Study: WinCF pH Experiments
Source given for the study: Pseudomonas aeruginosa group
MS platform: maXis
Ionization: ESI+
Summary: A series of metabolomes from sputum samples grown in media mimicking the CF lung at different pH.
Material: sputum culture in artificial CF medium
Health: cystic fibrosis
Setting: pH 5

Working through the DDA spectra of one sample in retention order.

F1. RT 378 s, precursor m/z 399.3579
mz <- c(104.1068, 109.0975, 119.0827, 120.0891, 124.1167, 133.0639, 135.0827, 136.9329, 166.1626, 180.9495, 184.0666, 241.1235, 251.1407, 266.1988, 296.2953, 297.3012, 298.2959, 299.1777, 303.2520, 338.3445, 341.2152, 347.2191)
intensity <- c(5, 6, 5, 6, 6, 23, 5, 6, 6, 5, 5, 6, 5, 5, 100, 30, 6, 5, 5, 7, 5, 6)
assignment <- c("C5H14NO+", NA, NA, NA, NA, "C9H9O+", NA, NA, NA, NA, NA, NA, NA, NA, "C19H38NO+", NA, NA, NA, NA, NA, NA, NA)
-> Ion C23H47N2O3+, likely [M+H]+ of C23H46N2O3; structure open. Confidence 0.93.
Candidates for C23H46N2O3 [M+H]+, with the chance of each: pendecamaine, CCCCCCCCCCCCCCCC(=O)NCCC[N+](C)(C)CC(=O)[O-], p=0.50; not listed, p=0.50

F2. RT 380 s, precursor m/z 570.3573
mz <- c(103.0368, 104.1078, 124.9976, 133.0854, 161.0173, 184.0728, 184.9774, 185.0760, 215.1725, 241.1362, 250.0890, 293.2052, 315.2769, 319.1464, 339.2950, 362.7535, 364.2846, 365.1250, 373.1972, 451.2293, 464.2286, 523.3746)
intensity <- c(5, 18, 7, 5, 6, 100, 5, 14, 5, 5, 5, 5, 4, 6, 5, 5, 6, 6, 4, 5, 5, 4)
assignment <- c(NA, "C5H14NO+", NA, NA, NA, "C5H15NO4P+", NA, NA, NA, NA, NA, NA, NA, NA, NA, NA, "C22H38NO3+", NA, NA, NA, NA, NA)
-> Fragments are those of a lysophosphatidylcholine. Mass fits LPC 22:5, C30H52NO7P, as [M+H]+.

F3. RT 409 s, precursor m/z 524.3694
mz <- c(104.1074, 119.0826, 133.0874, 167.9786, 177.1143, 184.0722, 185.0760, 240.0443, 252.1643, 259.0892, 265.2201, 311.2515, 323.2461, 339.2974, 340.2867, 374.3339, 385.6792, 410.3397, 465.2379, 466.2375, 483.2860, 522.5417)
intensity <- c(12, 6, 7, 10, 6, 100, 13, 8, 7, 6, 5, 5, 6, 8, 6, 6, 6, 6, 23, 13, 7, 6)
assignment <- c("C5H14NO+", NA, NA, NA, NA, "C5H15NO4P+", NA, NA, NA, NA, NA, NA, NA, NA, NA, NA, NA, "C21H49NO4P+", NA, NA, NA, NA)
-> lysophosphatidylcholine; LPC 18:0; C26H54NO7P; [M+H]+. Branching and the place of the chain on the backbone are not determined.

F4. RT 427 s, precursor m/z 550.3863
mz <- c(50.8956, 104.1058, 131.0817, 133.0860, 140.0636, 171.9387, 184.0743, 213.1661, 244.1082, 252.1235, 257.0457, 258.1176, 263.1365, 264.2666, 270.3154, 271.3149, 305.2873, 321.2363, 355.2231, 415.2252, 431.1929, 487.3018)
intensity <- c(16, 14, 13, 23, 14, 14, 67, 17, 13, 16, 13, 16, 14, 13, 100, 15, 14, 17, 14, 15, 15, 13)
assignment <- c(NA, "C5H14NO+", NA, NA, NA, NA, NA, NA, "C11H19NO3P+", "C13H18NO4+", NA, NA, NA, "C18H34N+", "C18H40N+", NA, NA, NA, "C16H36O6P+", NA, NA, NA)
-> Level 3: LPC 20:1 | C28H56NO7P | [M+H]+.

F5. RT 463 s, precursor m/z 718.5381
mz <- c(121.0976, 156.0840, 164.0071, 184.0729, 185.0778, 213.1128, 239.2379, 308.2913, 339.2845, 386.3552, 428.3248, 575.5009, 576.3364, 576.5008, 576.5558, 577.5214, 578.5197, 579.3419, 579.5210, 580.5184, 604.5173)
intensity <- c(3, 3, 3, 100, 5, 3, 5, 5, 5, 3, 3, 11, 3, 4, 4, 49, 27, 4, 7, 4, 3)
assignment <- c(NA, NA, NA, "C5H15NO4P+", NA, NA, "C16H31O+", NA, NA, NA, NA, "C37H67O4+", NA, NA, NA, "C37H69O4+", NA, NA, NA, NA, NA)
-> Ion formula C39H77NO8P+; adduct and structure open. Confidence 1.00.

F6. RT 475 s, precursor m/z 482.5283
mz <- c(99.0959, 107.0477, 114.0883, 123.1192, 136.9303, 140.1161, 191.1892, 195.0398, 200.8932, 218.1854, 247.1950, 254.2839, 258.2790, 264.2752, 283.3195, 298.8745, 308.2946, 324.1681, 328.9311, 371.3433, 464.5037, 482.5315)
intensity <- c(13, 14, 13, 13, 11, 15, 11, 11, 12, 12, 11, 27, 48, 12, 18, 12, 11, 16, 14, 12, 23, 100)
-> No confident match or formula.

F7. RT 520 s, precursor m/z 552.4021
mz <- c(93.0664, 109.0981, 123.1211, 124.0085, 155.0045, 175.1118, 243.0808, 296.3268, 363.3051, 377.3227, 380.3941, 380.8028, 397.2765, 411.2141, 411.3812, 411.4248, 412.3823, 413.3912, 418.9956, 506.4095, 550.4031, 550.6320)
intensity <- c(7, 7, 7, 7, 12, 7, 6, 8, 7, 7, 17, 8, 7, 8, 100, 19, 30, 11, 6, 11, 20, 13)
assignment <- c(NA, NA, NA, NA, NA, "C12H15O+", NA, NA, NA, NA, NA, NA, NA, NA, "C26H51O3+", NA, NA, NA, NA, NA, NA, NA)
-> LPE 23:0, C28H58NO7P, [M+H]+; lysophosphatidylethanolamine by its class-specific fragments.

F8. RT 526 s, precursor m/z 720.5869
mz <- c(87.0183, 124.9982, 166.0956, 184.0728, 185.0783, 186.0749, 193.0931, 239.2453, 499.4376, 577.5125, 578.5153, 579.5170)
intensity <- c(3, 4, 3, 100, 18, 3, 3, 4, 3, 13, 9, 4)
assignment <- c(NA, NA, NA, "C5H15NO4P+", NA, NA, NA, NA, NA, NA, NA, NA)
-> Lipid: PC O-32:0 (C40H82NO7P, [M+H]+).

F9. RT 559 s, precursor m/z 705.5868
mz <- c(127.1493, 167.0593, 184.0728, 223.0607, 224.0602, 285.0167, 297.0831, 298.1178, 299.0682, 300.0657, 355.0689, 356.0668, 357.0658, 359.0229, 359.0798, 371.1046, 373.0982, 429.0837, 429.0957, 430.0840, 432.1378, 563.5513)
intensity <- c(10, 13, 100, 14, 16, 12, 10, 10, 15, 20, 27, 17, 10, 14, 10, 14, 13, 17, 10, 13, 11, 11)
assignment <- c(NA, NA, "C5H15NO4P+", NA, "C11H13O3P+•", NA, NA, NA, NA, NA, NA, NA, NA, NA, NA, NA, NA, NA, NA, NA, NA, "C36H71N2O2+")
-> [M+H]+ of SM 34:0;O2, C39H81N2O6P (rule-based lipid annotation).

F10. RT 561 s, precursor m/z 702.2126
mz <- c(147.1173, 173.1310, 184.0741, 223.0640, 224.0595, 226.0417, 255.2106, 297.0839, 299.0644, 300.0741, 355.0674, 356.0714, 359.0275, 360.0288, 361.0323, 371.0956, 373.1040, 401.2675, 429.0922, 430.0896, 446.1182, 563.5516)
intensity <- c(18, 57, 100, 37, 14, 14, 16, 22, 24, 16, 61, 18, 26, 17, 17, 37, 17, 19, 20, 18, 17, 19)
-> Formula only (level 4): C30H34F3N3O13, [M+H]+.

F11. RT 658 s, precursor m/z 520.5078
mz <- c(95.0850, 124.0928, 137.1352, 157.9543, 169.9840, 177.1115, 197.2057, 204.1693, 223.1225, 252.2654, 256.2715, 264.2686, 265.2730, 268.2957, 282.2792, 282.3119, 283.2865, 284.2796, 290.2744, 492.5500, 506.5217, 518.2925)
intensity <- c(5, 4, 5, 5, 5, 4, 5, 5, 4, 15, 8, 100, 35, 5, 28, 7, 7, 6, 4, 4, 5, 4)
assignment <- c("C7H11+", NA, NA, NA, NA, NA, NA, NA, NA, NA, NA, "C18H34N+", NA, NA, "C18H36NO+", NA, NA, NA, NA, NA, NA, NA)
-> Level 3: Cer 18:1;O2/16:0 | C34H67NO3 | [M+H-H2O]+.

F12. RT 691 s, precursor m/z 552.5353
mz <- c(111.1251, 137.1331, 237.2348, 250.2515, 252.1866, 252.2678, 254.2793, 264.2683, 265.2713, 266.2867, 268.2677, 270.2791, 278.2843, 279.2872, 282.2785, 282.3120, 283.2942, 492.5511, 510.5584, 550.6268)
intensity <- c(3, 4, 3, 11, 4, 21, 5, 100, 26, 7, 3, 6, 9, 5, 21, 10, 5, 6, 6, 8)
assignment <- c(NA, NA, NA, "C17H32N+", NA, "C17H34N+", NA, "C18H34N+", NA, NA, NA, "C17H36NO+", "C19H36N+", NA, "C18H36NO+", NA, NA, NA, NA, NA)
-> Cer 18:1;O2/17:0, C35H69NO3, [M+H]+; ceramide by its class-specific fragments.

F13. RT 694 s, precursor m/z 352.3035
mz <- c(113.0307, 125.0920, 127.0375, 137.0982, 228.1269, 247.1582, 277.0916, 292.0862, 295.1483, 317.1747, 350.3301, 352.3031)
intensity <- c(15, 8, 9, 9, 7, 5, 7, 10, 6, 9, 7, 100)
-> No annotation.

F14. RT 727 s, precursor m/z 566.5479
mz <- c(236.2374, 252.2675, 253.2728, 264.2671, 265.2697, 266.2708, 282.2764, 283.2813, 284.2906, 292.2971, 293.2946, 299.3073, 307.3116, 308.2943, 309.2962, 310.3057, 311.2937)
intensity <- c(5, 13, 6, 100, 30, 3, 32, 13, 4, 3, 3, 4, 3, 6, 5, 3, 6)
assignment <- c("C16H30N+", "C17H34N+", NA, "C18H34N+", NA, NA, NA, NA, NA, NA, NA, NA, NA, "C20H38NO+", NA, NA, "C20H39O2+")
-> Cer 18:1;O2/18:0, C36H71NO3, [M+H]+; ceramide by its class-specific fragments.

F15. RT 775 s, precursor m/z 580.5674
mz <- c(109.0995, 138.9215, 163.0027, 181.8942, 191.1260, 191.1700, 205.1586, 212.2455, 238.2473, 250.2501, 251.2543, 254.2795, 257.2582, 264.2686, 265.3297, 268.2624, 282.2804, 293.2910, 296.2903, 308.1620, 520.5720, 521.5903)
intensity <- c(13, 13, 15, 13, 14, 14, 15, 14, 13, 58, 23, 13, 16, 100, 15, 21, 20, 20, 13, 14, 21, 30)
assignment <- c(NA, NA, NA, NA, NA, NA, "C14H21O+", NA, NA, NA, NA, NA, NA, "C18H34N+", NA, "C17H34NO+", "C18H36NO+", NA, NA, NA, NA, NA)
-> Level 3: Cer 18:1;O2/19:0 | C37H73NO3 | [M+H]+.

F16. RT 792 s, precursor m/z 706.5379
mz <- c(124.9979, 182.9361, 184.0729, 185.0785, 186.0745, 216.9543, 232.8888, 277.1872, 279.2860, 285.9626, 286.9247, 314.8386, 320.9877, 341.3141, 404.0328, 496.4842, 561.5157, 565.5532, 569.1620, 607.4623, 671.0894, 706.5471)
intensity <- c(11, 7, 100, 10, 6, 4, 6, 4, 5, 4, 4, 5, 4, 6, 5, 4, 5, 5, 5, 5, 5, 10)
assignment <- c(NA, NA, "C5H15NO4P+", NA, NA, NA, NA, NA, NA, NA, NA, NA, NA, NA, NA, NA, NA, "C37H73O3+", NA, NA, NA, NA)
-> Level 3: PC 30:0 | C38H76NO8P | [M+H]+.
